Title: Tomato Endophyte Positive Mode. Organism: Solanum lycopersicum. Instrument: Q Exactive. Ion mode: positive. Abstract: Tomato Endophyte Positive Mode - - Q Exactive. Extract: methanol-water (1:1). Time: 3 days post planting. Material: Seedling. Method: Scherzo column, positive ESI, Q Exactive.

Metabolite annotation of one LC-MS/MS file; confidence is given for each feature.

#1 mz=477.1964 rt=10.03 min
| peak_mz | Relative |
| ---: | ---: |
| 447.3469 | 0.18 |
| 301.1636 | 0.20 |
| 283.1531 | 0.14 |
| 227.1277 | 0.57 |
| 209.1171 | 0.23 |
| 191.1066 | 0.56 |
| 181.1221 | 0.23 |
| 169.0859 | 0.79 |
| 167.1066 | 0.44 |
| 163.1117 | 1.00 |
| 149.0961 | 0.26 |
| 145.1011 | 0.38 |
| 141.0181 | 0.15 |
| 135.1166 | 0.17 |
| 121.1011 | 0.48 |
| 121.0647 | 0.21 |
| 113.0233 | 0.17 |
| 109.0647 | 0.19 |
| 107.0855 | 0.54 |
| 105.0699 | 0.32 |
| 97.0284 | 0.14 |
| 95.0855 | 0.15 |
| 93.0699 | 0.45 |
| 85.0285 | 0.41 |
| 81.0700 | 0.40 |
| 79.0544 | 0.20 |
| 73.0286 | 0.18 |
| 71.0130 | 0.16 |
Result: Ion C21H33O12+, likely [M+H]+ of C21H32O12; structure open. (p = 0.71).
Assigned peaks: 71.0130: C3H3O2+ | 73.0286: C3H5O2+ | 79.0544: C6H7+ | 81.0700: C6H9+ | 85.0285: C4H5O2+ | 93.0699: C7H9+ | 95.0855: C7H11+ | 97.0284: C5H5O2+ | 105.0699: C8H9+ | 107.0855: C8H11+ | 109.0647: C7H9O+ | 113.0233: C5H5O3+ | 121.0647: C8H9O+ | 121.1011: C9H13+ | 135.1166: C10H15+ | 141.0181: C6H5O4+ | 145.1011: C11H13+ | 149.0961: C10H13O+ | 163.1117: C11H15O+ | 167.1066: C10H15O2+ | 169.0859: C9H13O3+ | 181.1221: C11H17O2+ | 191.1066: C12H15O2+ | 209.1171: C12H17O3+ | 227.1277: C12H19O4+ | 283.1531: C15H23O5+ (C6H10O7 lost) | 301.1636: C15H25O6+ (C6H8O6 lost)

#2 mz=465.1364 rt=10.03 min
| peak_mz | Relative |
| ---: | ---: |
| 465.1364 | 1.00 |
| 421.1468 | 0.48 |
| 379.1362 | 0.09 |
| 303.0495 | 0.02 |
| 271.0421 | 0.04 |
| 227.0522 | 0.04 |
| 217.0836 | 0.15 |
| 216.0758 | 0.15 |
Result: Ion C20H26NaO11+, likely [M+Na]+ of C20H26O11; structure open. (p = 0.97).
Ranked candidates for C20H26O11 [M+Na]+: CC=Cc1cc(OC)c(OC2OC(COC(=O)CC(=O)O)C(O)C(O)C2O)c(OC)c1 (in silico), p=0.18 | not listed, p=0.82
Assigned peaks: 216.0758: C11H13NaO3+• | 217.0836: C11H14NaO3+ | 227.0522: C8H12NaO6+ | 271.0421: C9H12NaO8+ (C11H14O3 lost) | 379.1362: C17H24NaO8+ (C3H2O3 lost) | 421.1468: C19H26NaO9+ (CO2 lost) | 465.1364: C20H26NaO11+ precursor

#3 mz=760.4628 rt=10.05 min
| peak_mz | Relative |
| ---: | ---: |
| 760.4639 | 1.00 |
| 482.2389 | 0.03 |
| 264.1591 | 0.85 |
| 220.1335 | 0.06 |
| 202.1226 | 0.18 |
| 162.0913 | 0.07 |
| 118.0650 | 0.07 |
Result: Unknown.

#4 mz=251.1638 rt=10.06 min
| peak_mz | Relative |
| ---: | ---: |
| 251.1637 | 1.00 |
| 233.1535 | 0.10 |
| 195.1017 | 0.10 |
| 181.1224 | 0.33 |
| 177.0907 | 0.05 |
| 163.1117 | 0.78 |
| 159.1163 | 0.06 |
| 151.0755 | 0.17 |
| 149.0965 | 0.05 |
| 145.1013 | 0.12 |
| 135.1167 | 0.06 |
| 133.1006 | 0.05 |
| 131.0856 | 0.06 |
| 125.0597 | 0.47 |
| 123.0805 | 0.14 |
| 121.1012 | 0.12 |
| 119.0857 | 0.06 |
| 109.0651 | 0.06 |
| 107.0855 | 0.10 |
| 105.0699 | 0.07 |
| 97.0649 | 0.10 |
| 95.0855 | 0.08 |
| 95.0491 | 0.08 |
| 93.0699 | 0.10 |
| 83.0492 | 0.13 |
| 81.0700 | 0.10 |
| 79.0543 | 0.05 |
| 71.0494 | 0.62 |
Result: Ion C15H23O3+, likely [M+H]+ of C15H22O3; structure open. (p = 0.76).
Assigned peaks: 71.0494: C4H7O+ (C11H16O2 lost) | 79.0543: C6H7+ (C9H16O3 lost) | 81.0700: C6H9+ (C9H14O3 lost) | 83.0492: C5H7O+ (C10H16O2 lost) | 93.0699: C7H9+ (C8H14O3 lost) | 95.0491: C6H7O+ (C9H16O2 lost) | 95.0855: C7H11+ (C8H12O3 lost) | 97.0649: C6H9O+ (C9H14O2 lost) | 105.0699: C8H9+ (C7H14O3 lost) | 107.0855: C8H11+ (C7H12O3 lost) | 109.0651: C7H9O+ (C8H14O2 lost) | 119.0857: C9H11+ (C6H12O3 lost) | 121.1012: C9H13+ (C6H10O3 lost) | 123.0805: C8H11O+ (C7H12O2 lost) | 125.0597: C7H9O2+ (C8H14O lost) | 131.0856: C10H11+ (C5H12O3 lost) | 133.1006: C10H13+ (C5H10O3 lost) | 135.1167: C10H15+ (C5H8O3 lost) | 145.1013: C11H13+ (C4H10O3 lost) | 149.0965: C10H13O+ (C5H10O2 lost) | 151.0755: C9H11O2+ (C6H12O lost) | 159.1163: C12H15+ (C3H8O3 lost) | 163.1117: C11H15O+ (C4H8O2 lost) | 177.0907: C11H13O2+ (C4H10O lost) | 181.1224: C11H17O2+ (C4H6O lost) | 195.1017: C11H15O3+ (C4H8 lost) | 233.1535: C15H21O2+ (H2O lost) | 251.1637: C15H23O3+ precursor

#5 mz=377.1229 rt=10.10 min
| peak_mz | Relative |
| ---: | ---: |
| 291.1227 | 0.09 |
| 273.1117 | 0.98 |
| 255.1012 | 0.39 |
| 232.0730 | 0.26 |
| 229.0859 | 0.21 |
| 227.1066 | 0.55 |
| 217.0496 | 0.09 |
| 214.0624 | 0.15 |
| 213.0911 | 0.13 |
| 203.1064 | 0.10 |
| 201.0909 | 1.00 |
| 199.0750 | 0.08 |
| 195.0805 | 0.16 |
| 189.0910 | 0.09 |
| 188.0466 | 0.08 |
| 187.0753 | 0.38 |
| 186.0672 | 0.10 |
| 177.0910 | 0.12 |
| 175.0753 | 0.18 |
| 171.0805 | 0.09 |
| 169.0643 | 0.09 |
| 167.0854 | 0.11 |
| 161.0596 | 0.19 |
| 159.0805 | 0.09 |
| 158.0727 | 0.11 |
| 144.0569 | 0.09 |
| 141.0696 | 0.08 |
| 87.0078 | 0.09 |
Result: Ion C19H21O8+, likely [M+H]+ of C19H20O8; structure open. (p = 0.76).
Assigned peaks: 87.0078: C3H3O3+ | 141.0696: C11H9+ | 158.0727: C11H10O+• | 159.0805: C11H11O+ | 161.0596: C10H9O2+ | 167.0854: C13H11+ | 169.0643: C12H9O+ | 171.0805: C12H11O+ | 175.0753: C11H11O2+ | 177.0910: C11H13O2+ | 186.0672: C12H10O2+• | 187.0753: C12H11O2+ (C7H10O6 lost) | 189.0910: C12H13O2+ (C7H8O6 lost) | 195.0805: C14H11O+ (C5H10O7 lost) | 199.0750: C13H11O2+ (C6H10O6 lost) | 201.0909: C13H13O2+ (C6H8O6 lost) | 203.1064: C13H15O2+ (C6H6O6 lost) | 213.0911: C14H13O2+ (C5H8O6 lost) | 214.0624: C13H10O3+• | 217.0496: C12H9O4+ (C7H12O4 lost) | 227.1066: C15H15O2+ (C4H6O6 lost) | 229.0859: C14H13O3+ (C5H8O5 lost) | 232.0730: C13H12O4+• | 255.1012: C16H15O3+ (C3H6O5 lost) | 273.1117: C16H17O4+ (C3H4O4 lost) | 291.1227: C16H19O5+ (C3H2O3 lost)

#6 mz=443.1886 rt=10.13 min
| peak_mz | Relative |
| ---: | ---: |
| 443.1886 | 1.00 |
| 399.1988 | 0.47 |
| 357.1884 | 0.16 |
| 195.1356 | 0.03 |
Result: Ion C19H32NaO10+, likely [M+Na]+ of C19H32O10; structure open. (p = 0.99).
Assigned peaks: 195.1356: C10H20NaO2+ | 357.1884: C16H30NaO7+ (C3H2O3 lost) | 399.1988: C18H32NaO8+ (CO2 lost) | 443.1886: C19H32NaO10+ precursor

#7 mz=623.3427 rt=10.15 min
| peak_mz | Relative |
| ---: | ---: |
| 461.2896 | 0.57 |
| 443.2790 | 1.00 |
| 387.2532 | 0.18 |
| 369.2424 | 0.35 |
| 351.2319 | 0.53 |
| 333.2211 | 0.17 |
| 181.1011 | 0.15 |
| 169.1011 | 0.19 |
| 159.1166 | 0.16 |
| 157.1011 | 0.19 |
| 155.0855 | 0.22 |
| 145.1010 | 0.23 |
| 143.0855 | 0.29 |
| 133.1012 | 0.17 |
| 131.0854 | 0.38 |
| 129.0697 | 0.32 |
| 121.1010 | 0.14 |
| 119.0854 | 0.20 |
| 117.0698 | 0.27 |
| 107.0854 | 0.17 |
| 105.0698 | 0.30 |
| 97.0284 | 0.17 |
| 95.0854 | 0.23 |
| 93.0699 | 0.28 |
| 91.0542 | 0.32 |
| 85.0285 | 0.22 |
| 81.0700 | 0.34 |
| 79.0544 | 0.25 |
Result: The ion is C33H51O11+. (p = 0.97).
Assigned peaks: 79.0544: C6H7+ | 81.0700: C6H9+ | 85.0285: C4H5O2+ | 91.0542: C7H7+ | 93.0699: C7H9+ | 95.0854: C7H11+ | 97.0284: C5H5O2+ | 105.0698: C8H9+ | 107.0854: C8H11+ | 117.0698: C9H9+ | 119.0854: C9H11+ | 121.1010: C9H13+ | 129.0697: C10H9+ | 131.0854: C10H11+ | 133.1012: C10H13+ | 143.0855: C11H11+ | 145.1010: C11H13+ | 155.0855: C12H11+ | 157.1011: C12H13+ | 159.1166: C12H15+ | 169.1011: C13H13+ | 181.1011: C14H13+ | 333.2211: C24H29O+ | 351.2319: C24H31O2+ | 369.2424: C24H33O3+ | 387.2532: C24H35O4+ | 443.2790: C27H39O5+ (C6H12O6 lost) | 461.2896: C27H41O6+ (C6H10O5 lost)

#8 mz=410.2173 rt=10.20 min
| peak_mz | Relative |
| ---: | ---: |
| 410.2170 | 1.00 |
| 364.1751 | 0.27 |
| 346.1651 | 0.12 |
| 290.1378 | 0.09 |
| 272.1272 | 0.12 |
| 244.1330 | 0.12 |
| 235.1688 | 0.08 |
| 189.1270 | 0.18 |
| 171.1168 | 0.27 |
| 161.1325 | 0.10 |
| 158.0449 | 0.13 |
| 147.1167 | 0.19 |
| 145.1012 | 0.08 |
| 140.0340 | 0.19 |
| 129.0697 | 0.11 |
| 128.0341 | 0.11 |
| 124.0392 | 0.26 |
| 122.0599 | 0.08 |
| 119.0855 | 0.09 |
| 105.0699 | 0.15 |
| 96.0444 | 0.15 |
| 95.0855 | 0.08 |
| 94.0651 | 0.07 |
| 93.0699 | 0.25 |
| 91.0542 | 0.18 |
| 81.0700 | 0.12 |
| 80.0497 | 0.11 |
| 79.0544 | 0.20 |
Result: Formula C21H31NO7 ([M+H]+), rings plus double bonds: 7. No structure assigned.
Assigned peaks: 79.0544: C6H7+ | 80.0497: C5H6N+ | 81.0700: C6H9+ | 91.0542: C7H7+ | 93.0699: C7H9+ | 94.0651: C6H8N+ | 95.0855: C7H11+ | 96.0444: C5H6NO+ | 105.0699: C8H9+ | 119.0855: C9H11+ | 122.0599: C7H8NO+ | 124.0392: C6H6NO2+ | 128.0341: C5H6NO3+ | 129.0697: C10H9+ | 140.0340: C6H6NO3+ | 145.1012: C11H13+ | 147.1167: C11H15+ | 158.0449: C6H8NO4+ | 161.1325: C12H17+ | 171.1168: C13H15+ | 189.1270: C13H17O+ | 235.1688: C15H23O2+ (C6H9NO5 lost) | 244.1330: C15H18NO2+ (C6H14O5 lost) | 290.1378: C16H20NO4+ (C5H12O3 lost) | 346.1651: C19H24NO5+ (C2H8O2 lost) | 364.1751: C19H26NO6+ (C2H6O lost) | 410.2170: C21H32NO7+ precursor

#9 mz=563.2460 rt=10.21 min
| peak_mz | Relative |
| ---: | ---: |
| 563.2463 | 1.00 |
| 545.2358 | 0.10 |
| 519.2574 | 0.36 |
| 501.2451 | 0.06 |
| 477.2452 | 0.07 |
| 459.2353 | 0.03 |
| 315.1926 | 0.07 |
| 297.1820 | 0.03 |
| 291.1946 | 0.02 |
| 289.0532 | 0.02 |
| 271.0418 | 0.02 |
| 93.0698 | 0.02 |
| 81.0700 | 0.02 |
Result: Ion C27H40NaO11+, likely [M+Na]+ of C27H40O11; structure open. (p = 0.98).
Assigned peaks: 81.0700: C6H9+ | 93.0698: C7H9+ | 271.0418: C9H12NaO8+ | 289.0532: C9H14NaO9+ | 291.1946: C18H27O3+ | 297.1820: C18H26NaO2+ | 315.1926: C18H28NaO3+ | 459.2353: C24H36NaO7+ (C3H4O4 lost) | 477.2452: C24H38NaO8+ (C3H2O3 lost) | 501.2451: C26H38NaO8+ (CH2O3 lost) | 519.2574: C26H40NaO9+ (CO2 lost) | 545.2358: C27H38NaO10+ (H2O lost) | 563.2463: C27H40NaO11+ precursor

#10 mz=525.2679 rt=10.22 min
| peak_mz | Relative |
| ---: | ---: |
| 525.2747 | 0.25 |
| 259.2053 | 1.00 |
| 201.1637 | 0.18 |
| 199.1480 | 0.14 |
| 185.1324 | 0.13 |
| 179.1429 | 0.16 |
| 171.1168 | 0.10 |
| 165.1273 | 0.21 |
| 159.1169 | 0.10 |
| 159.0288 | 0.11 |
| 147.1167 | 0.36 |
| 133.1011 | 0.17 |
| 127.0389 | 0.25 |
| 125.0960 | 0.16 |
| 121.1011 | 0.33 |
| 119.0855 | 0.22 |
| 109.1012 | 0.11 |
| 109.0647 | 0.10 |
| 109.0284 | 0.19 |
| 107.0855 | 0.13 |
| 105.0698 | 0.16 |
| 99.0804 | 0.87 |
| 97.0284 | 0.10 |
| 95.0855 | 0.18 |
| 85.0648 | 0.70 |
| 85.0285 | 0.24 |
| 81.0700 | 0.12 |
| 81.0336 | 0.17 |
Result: The ion is C27H41O10+. (p = 0.96).
Assigned peaks: 81.0336: C5H5O+ | 81.0700: C6H9+ | 85.0285: C4H5O2+ | 85.0648: C5H9O+ | 95.0855: C7H11+ | 97.0284: C5H5O2+ | 99.0804: C6H11O+ | 105.0698: C8H9+ | 107.0855: C8H11+ | 109.0284: C6H5O2+ | 109.0647: C7H9O+ | 109.1012: C8H13+ | 119.0855: C9H11+ | 121.1011: C9H13+ | 125.0960: C8H13O+ | 127.0389: C6H7O3+ | 133.1011: C10H13+ | 147.1167: C11H15+ | 159.0288: C6H7O5+ | 159.1169: C12H15+ | 165.1273: C11H17O+ | 171.1168: C13H15+ | 179.1429: C12H19O+ | 185.1324: C14H17+ | 199.1480: C15H19+ | 201.1637: C15H21+ | 259.2053: C18H27O+ | 525.2747: C27H41O10+ precursor

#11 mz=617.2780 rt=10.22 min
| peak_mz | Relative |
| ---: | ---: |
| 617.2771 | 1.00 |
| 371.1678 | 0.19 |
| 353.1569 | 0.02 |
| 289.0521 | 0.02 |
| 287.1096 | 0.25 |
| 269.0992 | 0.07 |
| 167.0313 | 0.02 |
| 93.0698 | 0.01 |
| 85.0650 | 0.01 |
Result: Ion C27H46NaO14+, likely [M+Na]+ of C27H46O14; structure open. Likely class: Saccharolipids. (p = 0.94).
Assigned peaks: 85.0650: C5H9O+ | 93.0698: C7H9+ | 167.0313: C6H8NaO4+ | 269.0992: C11H18NaO6+ | 287.1096: C11H20NaO7+ | 289.0521: C9H14NaO9+ | 353.1569: C16H26NaO7+ | 371.1678: C16H28NaO8+ | 617.2771: C27H46NaO14+ precursor

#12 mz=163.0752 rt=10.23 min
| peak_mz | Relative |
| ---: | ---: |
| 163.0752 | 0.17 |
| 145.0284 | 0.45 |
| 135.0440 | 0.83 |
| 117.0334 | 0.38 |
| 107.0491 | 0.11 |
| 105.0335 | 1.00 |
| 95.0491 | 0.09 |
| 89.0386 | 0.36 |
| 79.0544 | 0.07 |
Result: The ion is C10H11O2+. (p = 1.00).
Assigned peaks: 79.0544: C6H7+ (C4H4O2 lost) | 89.0386: C7H5+ (C3H6O2 lost) | 95.0491: C6H7O+ (C4H4O lost) | 105.0335: C7H5O+ (C3H6O lost) | 107.0491: C7H7O+ (C3H4O lost) | 117.0334: C8H5O+ (C2H6O lost) | 135.0440: C8H7O2+ (C2H4 lost) | 163.0752: C10H11O2+ precursor

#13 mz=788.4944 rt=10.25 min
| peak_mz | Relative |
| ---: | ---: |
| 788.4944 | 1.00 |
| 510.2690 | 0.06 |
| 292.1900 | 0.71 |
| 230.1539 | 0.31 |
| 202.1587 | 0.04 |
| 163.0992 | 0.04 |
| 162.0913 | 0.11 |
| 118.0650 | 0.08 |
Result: Unknown.

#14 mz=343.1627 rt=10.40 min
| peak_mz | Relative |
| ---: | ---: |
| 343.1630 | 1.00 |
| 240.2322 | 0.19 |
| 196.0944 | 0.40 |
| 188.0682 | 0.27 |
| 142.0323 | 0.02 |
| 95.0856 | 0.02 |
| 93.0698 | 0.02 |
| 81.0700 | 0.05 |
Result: Ion C17H24N2NaO4+, likely [M+Na]+ of C17H24N2O4; structure open. Likely class: Carboxylic acids and derivatives. (p = 0.94).
Ranked candidates for C17H24N2O4 [M+Na]+: CC(=O)NC(CC(C)C)C(=O)NC(Cc1ccccc1)C(=O)O, p=0.10 | not listed, p=0.90
Assigned peaks: 81.0700: C6H9+ | 93.0698: C7H9+ | 95.0856: C7H11+ | 188.0682: C9H11NNaO2+ (C8H13NO2 lost) | 196.0944: C8H15NNaO3+ (C9H9NO lost) | 343.1630: C17H24N2NaO4+ precursor

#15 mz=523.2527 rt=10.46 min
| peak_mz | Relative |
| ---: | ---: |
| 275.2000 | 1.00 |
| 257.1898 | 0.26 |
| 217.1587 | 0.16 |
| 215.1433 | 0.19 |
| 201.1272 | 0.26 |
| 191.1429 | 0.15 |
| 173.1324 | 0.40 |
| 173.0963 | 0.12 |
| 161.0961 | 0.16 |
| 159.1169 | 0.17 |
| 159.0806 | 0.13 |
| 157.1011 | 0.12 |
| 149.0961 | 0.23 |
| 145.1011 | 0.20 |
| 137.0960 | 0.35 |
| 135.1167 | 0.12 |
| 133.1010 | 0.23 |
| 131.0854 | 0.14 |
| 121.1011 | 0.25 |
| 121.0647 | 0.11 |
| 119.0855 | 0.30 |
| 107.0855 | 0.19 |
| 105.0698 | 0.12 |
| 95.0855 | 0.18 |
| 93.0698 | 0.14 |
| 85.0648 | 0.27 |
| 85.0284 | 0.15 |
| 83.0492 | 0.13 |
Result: The ion is C27H39O10+. (p = 0.91).
Assigned peaks: 83.0492: C5H7O+ | 85.0284: C4H5O2+ | 85.0648: C5H9O+ | 93.0698: C7H9+ | 95.0855: C7H11+ | 105.0698: C8H9+ | 107.0855: C8H11+ | 119.0855: C9H11+ | 121.0647: C8H9O+ | 121.1011: C9H13+ | 131.0854: C10H11+ | 133.1010: C10H13+ | 135.1167: C10H15+ | 137.0960: C9H13O+ | 145.1011: C11H13+ | 149.0961: C10H13O+ | 157.1011: C12H13+ | 159.0806: C11H11O+ | 159.1169: C12H15+ | 161.0961: C11H13O+ | 173.0963: C12H13O+ | 173.1324: C13H17+ | 191.1429: C13H19O+ | 201.1272: C14H17O+ | 215.1433: C15H19O+ | 217.1587: C15H21O+ | 257.1898: C18H25O+ | 275.2000: C18H27O2+

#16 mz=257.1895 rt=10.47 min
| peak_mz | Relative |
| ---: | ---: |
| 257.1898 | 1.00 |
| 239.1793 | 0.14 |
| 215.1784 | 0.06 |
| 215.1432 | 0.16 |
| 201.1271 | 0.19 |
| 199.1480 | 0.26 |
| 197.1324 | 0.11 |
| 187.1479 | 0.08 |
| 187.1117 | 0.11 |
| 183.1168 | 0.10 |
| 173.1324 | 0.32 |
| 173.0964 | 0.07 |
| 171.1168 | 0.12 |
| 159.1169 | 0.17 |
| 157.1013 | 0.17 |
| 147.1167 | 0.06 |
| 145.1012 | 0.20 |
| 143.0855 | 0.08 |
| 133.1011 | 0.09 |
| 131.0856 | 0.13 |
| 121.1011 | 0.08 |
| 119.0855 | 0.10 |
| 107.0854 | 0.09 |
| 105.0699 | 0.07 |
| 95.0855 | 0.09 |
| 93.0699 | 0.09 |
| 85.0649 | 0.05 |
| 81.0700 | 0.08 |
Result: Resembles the [M+H-2H2O]+ spectrum of 7-hydroxy-10-(hydroxymethyl)-4,8,11,15-tetramethylbicyclo[11.2.0]pentadeca-4,8,14-trien-6-one (CC1=CC(=O)C(O)C(C)=CC(CO)C(C)CC2C=C(C)C2CC1, m/z 283.2056); the precursor differs by -C2H2. 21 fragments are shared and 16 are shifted. That gives C18H25O+. Treat the relationship as a lead only. Co-elutes with 15, which gives this ion as a fragment: possibly formed in the source.
Assigned peaks: 81.0700: C6H9+ (C12H16O lost) | 93.0699: C7H9+ (C11H16O lost) | 95.0855: C7H11+ (C11H14O lost) | 105.0699: C8H9+ (C10H16O lost) | 107.0854: C8H11+ (C10H14O lost) | 119.0855: C9H11+ (C9H14O lost) | 121.1011: C9H13+ (C9H12O lost) | 131.0856: C10H11+ (C8H14O lost) | 133.1011: C10H13+ (C8H12O lost) | 143.0855: C11H11+ (C7H14O lost) | 145.1012: C11H13+ (C7H12O lost) | 147.1167: C11H15+ (C7H10O lost) | 157.1013: C12H13+ (C6H12O lost) | 159.1169: C12H15+ (C6H10O lost) | 171.1168: C13H15+ (C5H10O lost) | 173.0964: C12H13O+ (C6H12 lost) | 173.1324: C13H17+ (C5H8O lost) | 183.1168: C14H15+ (C4H10O lost) | 187.1117: C13H15O+ (C5H10 lost) | 187.1479: C14H19+ (C4H6O lost) | 197.1324: C15H17+ (C3H8O lost) | 199.1480: C15H19+ (C3H6O lost) | 201.1271: C14H17O+ (C4H8 lost) | 215.1432: C15H19O+ (C3H6 lost) | 239.1793: C18H23+ (H2O lost) | 257.1898: C18H25O+ precursor

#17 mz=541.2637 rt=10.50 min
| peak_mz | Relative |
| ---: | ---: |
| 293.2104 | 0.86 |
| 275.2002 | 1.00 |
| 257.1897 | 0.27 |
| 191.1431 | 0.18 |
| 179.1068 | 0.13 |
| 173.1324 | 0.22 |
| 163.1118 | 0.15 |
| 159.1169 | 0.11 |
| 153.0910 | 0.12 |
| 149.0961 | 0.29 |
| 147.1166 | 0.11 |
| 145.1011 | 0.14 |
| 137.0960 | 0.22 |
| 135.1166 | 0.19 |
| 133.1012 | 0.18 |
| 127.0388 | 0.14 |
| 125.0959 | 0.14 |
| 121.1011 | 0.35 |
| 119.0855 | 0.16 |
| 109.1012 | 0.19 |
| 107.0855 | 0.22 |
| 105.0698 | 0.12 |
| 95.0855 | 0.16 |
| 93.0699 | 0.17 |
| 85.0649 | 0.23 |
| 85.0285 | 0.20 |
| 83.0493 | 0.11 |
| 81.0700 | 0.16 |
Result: The ion is C27H41O11+. (p = 0.91).
Assigned peaks: 81.0700: C6H9+ | 83.0493: C5H7O+ | 85.0285: C4H5O2+ | 85.0649: C5H9O+ | 93.0699: C7H9+ | 95.0855: C7H11+ | 105.0698: C8H9+ | 107.0855: C8H11+ | 109.1012: C8H13+ | 119.0855: C9H11+ | 121.1011: C9H13+ | 125.0959: C8H13O+ | 127.0388: C6H7O3+ | 133.1012: C10H13+ | 135.1166: C10H15+ | 137.0960: C9H13O+ | 145.1011: C11H13+ | 147.1166: C11H15+ | 149.0961: C10H13O+ | 153.0910: C9H13O2+ | 159.1169: C12H15+ | 163.1118: C11H15O+ | 173.1324: C13H17+ | 179.1068: C11H15O2+ | 191.1431: C13H19O+ | 257.1897: C18H25O+ | 275.2002: C18H27O2+ | 293.2104: C18H29O3+

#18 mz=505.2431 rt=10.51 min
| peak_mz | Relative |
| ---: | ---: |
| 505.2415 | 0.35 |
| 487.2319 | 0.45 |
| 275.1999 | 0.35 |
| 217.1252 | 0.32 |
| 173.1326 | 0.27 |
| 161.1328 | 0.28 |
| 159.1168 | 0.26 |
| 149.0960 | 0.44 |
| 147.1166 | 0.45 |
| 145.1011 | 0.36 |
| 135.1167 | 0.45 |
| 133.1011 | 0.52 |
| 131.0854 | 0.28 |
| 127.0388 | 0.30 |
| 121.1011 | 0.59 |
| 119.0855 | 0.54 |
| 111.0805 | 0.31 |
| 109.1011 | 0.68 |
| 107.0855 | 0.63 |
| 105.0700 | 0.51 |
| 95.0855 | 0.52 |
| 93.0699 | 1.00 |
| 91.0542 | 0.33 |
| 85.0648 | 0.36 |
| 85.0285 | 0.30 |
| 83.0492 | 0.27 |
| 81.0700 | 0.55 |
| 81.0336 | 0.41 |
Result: The ion is C27H37O9+. (p = 0.93).
Assigned peaks: 81.0336: C5H5O+ | 81.0700: C6H9+ | 83.0492: C5H7O+ | 85.0285: C4H5O2+ | 85.0648: C5H9O+ | 91.0542: C7H7+ | 93.0699: C7H9+ | 95.0855: C7H11+ | 105.0700: C8H9+ | 107.0855: C8H11+ | 109.1011: C8H13+ | 111.0805: C7H11O+ | 119.0855: C9H11+ | 121.1011: C9H13+ | 127.0388: C6H7O3+ | 131.0854: C10H11+ | 133.1011: C10H13+ | 135.1167: C10H15+ | 145.1011: C11H13+ | 147.1166: C11H15+ | 149.0960: C10H13O+ | 159.1168: C12H15+ | 161.1328: C12H17+ | 173.1326: C13H17+ | 275.1999: C18H27O2+ | 487.2319: C27H35O8+ (H2O lost) | 505.2415: C27H37O9+ precursor

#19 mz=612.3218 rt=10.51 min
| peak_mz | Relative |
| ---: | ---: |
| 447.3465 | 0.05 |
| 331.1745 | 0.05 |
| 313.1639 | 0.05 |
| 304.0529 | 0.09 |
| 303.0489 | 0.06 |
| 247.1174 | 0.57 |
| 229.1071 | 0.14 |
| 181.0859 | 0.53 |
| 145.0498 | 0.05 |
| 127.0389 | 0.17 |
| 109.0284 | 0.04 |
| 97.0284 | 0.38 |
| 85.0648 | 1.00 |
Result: Ion C27H50NO14+, likely [M+NH4]+ of C27H46O14; structure open. (p = 1.00).
Assigned peaks: 85.0648: C5H9O+ | 97.0284: C5H5O2+ | 109.0284: C6H5O2+ | 127.0389: C6H7O3+ | 145.0498: C6H9O4+ | 181.0859: C10H13O3+ | 229.1071: C11H17O5+ | 247.1174: C11H19O6+ | 303.0489: C15H11O7+ | 313.1639: C16H25O6+ | 331.1745: C16H27O7+

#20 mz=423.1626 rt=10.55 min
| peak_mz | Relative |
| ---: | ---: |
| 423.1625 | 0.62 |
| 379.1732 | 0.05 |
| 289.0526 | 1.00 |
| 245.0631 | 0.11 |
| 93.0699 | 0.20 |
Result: Ion C19H28NaO9+, likely [M+Na]+ of C19H28O9; structure open. Likely class: Prenol lipids. (p = 0.97).
Assigned peaks: 93.0699: C7H9+ | 245.0631: C8H14NaO7+ (C11H14O2 lost) | 289.0526: C9H14NaO9+ (C10H14 lost) | 379.1732: C18H28NaO7+ (CO2 lost) | 423.1625: C19H28NaO9+ precursor
